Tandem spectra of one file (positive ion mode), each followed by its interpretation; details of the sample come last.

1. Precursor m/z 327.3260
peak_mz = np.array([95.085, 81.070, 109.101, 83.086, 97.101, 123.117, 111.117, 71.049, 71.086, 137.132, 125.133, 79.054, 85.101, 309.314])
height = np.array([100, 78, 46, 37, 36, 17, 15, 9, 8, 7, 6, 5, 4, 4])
Assigned ions: 109.101 C8H13+, 95.085 C7H11+, 81.070 C6H9+. Ion C21H43O2+, likely [M+H]+ of C21H42O2; structure open. RT 11.4 min.
Possible structures for C21H42O2 [M+H]+ (probability): henicos-12-ene-1,2-diol, CCCCCCCCC=CCCCCCCCCCC(O)CO (0.07) | 10-hydroxyhenicosan-2-one, CCCCCCCCCCCC(O)CCCCCCCC(C)=O (0.03) | something else (0.90)

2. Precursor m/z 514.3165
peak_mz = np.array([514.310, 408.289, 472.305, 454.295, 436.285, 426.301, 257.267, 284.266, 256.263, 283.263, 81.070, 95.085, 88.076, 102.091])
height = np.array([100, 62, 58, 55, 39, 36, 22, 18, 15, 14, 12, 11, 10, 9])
Unknown. RT 11.4 min.

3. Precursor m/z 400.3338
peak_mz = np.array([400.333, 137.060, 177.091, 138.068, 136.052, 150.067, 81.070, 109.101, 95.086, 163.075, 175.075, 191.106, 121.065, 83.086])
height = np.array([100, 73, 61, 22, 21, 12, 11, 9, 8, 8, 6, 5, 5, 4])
Precursor ion composition C27H44O2+; no structure assigned. RT 11.3 min.

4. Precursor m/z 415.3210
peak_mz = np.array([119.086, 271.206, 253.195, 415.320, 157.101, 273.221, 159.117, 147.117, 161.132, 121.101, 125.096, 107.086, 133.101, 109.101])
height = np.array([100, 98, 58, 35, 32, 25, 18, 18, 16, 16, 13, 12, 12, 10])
Peaks explained: 271.206 C19H27O+, 119.086 C9H11+. Formula C27H42O3, ion [M+H]+. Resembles diosgenin (CC1CCC2(OC1)OC1CC3C4CC=C5CC(O)CCC5(C)C4CCC3(C)C1C2C) but not peak for peak; possibly an isomer. (Lipids and lipid-like molecules > Prenol lipids). RT 11.3 min.

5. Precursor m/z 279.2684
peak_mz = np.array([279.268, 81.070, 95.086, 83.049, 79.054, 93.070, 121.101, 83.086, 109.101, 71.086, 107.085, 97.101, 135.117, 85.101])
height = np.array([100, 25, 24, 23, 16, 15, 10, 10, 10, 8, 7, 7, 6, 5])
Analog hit: FA 18:2 | [M+H-H2O]+ | delta +16.0313 | +CH4. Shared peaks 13, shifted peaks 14. Ion formula C19H35O+. Treat the relationship as a lead only. RT 11.4 min.

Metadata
The study covers: Homo sapiens, Solanum lycopersicum
Instrument: Q Exactive
Group: mixture percent fecal 1_fecal 2_tomato_serum: 100_0_0_0
Extract: 70/30 methanol/water, SPE
Method: C18 chromatography, positive mode, Q Exactive
Material: human fecal extract
Data set: Gradient benchmark dataset for ordination methods (q-Orbitrap data only)
Keywords: non-targeted LC-MS/MS, metabolomics, Benchmarking dataset, Gradient benchmarking dataset
